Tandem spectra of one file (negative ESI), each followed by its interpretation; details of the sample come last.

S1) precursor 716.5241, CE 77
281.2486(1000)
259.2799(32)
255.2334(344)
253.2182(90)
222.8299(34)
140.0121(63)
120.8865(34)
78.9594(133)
phosphatidylethanolamine; PE 16:0_18:1; C39H76NO8P; [M-H]-. Retention 240 s.
Peak assignments: m/z 78.9594 O3P-; m/z 140.0121 C2H7NO4P-; m/z 253.2182 C16H29O2-; m/z 255.2334 C16H31O2-; m/z 281.2486 C18H33O2-

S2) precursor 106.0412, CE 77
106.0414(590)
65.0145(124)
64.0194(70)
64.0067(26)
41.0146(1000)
Composition C5H4N3-; not identified further. Retention 240 s.
Peak assignments: m/z 64.0194 C4H2N- loss of CH2N2; m/z 65.0145 C3HN2- loss of C2H3N; m/z 106.0414 precursor

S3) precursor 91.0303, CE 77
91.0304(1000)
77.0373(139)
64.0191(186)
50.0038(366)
Ion C5H3N2-, likely [M-H]- of C5H4N2; structure open. Retention 241 s.
Peak assignments: m/z 50.0038 C3N- loss of C2H3N; m/z 64.0191 C4H2N- loss of HCN; m/z 91.0304 precursor
Candidates for C5H4N2 [M-H]-, with the chance of each: Pyrrole-2-carbonitrile, N#Cc1ccc[nH]1, p=0.23; 1H-pyrrole-3-carbonitrile, N#Cc1cc[nH]c1, p=0.06; something else, p=0.71

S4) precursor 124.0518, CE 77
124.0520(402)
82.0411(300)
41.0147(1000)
Ion C5H6N3O-, likely [M-H]- of C5H7N3O; structure open. Retention 241 s.
Peak assignments: m/z 82.0411 C3H4N3- loss of C2H2O; m/z 124.0520 precursor

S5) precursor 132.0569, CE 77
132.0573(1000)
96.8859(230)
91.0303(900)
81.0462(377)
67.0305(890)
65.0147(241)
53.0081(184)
Ion C7H6N3-, likely [M-H]- of C7H7N3; structure open. Retention 241 s.
Peak assignments: m/z 65.0147 C3HN2- loss of C4H5N; m/z 67.0305 C3H3N2- loss of C4H3N; m/z 91.0303 C5H3N2- loss of C2H3N; m/z 132.0573 precursor

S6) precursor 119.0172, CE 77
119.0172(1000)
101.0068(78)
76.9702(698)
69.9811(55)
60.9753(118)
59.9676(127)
Ion formula probably C4H7O2S-. Retention 242 s.
Peak assignments: m/z 60.9753 CHOS- loss of C3H6O; m/z 76.9702 CHO2S- loss of C3H6; m/z 101.0068 C4H5OS- loss of H2O; m/z 119.0172 precursor

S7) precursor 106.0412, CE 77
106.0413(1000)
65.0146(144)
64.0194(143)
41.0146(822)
Ion C5H4N3-, likely [M-H]- of C5H5N3; structure open. Retention 243 s.
Peak assignments: m/z 64.0194 C4H2N- loss of CH2N2; m/z 65.0146 C3HN2- loss of C2H3N; m/z 106.0413 precursor
Candidates for C5H5N3 [M-H]-, with the chance of each: 5-ethynyl-1H-imidazol-2-amine, C#Cc1cnc(N)[nH]1, p=0.11; CC(CC#N)=NC#N (in silico), p=0.04; something else, p=0.85

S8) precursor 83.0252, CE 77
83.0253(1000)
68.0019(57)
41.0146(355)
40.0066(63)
Ion C3H3N2O-, likely [M-H]- of C3H4N2O; structure open. Retention 244 s.
Peak assignments: m/z 68.0019 C2N2O-•; m/z 83.0253 precursor
Candidates for C3H4N2O [M-H]-, with the chance of each: N-cyanoacetamide, CC(=O)NC#N, p=0.43; something else, p=0.57

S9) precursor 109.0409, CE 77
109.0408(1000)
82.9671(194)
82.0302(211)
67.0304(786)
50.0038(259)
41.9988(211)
Ion C5H5N2O-, likely [M-H]- of C5H6N2O; structure open. Retention 244 s.
Peak assignments: m/z 41.9988 CNO- loss of C4H5N; m/z 50.0038 C3N- loss of C2H5NO; m/z 67.0304 C3H3N2- loss of C2H2O; m/z 82.0302 C4H4NO- loss of HCN; m/z 109.0408 precursor
Candidates for C5H6N2O [M-H]-, with the chance of each: N-[(Z)-2-cyanoethenyl]acetamide, CC(=O)NC=CC#N, p=0.35; N-(1-cyanoethenyl)acetamide, C=C(C#N)NC(C)=O, p=0.12; 1-Acetylimidazole, CC(=O)n1ccnc1, p=0.04; something else, p=0.49

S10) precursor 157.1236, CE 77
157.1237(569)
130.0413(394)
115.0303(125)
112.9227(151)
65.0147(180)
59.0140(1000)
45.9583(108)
Ion C9H17O2-, likely [M-H]- of C9H18O2; structure open. Retention 244 s.
Peak assignments: m/z 59.0140 C2H3O2- loss of C7H14; m/z 157.1237 precursor
Candidates for C9H18O2 [M-H]-, with the chance of each: 3,5,5-trimethyl-hexanoic acid, CC(CC(=O)O)CC(C)(C)C, p=0.33; Heptyl acetate, CCCCCCCOC(C)=O, p=0.03; something else, p=0.64

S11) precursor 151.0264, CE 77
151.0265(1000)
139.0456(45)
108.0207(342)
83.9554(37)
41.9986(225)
Composition C5H3N4O2-; not identified further. Retention 245 s.
Peak assignments: m/z 41.9986 CNO-; m/z 108.0207 C4H2N3O- loss of HNCO; m/z 151.0265 precursor

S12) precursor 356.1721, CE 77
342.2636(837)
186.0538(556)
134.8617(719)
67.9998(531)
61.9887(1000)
Unknown. Retention 245 s.

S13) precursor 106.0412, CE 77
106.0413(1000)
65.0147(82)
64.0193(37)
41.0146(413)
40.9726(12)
Ion C5H4N3-, likely [M-H]- of C5H5N3; structure open. Retention 247 s.
Peak assignments: m/z 64.0193 C4H2N- loss of CH2N2; m/z 65.0147 C3HN2- loss of C2H3N; m/z 106.0413 precursor
Candidates for C5H5N3 [M-H]-, with the chance of each: 5-ethynyl-1H-imidazol-2-amine, C#Cc1cnc(N)[nH]1, p=0.11; CC(CC#N)=NC#N (in silico), p=0.04; something else, p=0.85

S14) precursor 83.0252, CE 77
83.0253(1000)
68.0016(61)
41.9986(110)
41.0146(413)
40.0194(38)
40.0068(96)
Composition C3H3N2O-; not identified further. Retention 247 s.
Peak assignments: m/z 40.0194 C2H2N- loss of HNCO; m/z 41.9986 CNO- loss of C2H3N; m/z 68.0016 C2N2O-•; m/z 83.0253 precursor

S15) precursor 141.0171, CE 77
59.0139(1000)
Composition C4H6NaO4-; not identified further. This ion alone may not settle the call. Retention 248 s.
Peak assignments: m/z 59.0139 C2H3O2- loss of C2H3NaO2

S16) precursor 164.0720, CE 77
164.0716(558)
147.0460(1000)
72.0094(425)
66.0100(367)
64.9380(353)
Ion C9H10NO2-, likely [M-H]- of C9H11NO2; structure open. Retention 249 s.
Peak assignments: m/z 72.0094 C2H2NO2- loss of C7H8; m/z 147.0460 C9H7O2- loss of NH3; m/z 164.0716 precursor
Candidates for C9H11NO2 [M-H]-, with the chance of each: Phenylalanine, NC(Cc1ccccc1)C(=O)O, p=0.48; something else, p=0.52

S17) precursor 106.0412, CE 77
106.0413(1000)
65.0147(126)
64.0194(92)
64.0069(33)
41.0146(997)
Ion C5H4N3-, likely [M-H]- of C5H5N3; structure open. Retention 250 s.
Peak assignments: m/z 64.0194 C4H2N- loss of CH2N2; m/z 65.0147 C3HN2- loss of C2H3N; m/z 106.0413 precursor
Candidates for C5H5N3 [M-H]-, with the chance of each: 5-ethynyl-1H-imidazol-2-amine, C#Cc1cnc(N)[nH]1, p=0.11; CC(CC#N)=NC#N (in silico), p=0.04; something else, p=0.85

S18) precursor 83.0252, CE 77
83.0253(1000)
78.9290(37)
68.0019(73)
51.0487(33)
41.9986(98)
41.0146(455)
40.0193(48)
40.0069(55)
Composition C3H3N2O-; not identified further. Retention 250 s.
Peak assignments: m/z 40.0193 C2H2N- loss of HNCO; m/z 41.9986 CNO- loss of C2H3N; m/z 68.0019 C2N2O-•; m/z 83.0253 precursor

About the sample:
Mass spectrometer: Thermo Orbitrap Exploris 240
Sample: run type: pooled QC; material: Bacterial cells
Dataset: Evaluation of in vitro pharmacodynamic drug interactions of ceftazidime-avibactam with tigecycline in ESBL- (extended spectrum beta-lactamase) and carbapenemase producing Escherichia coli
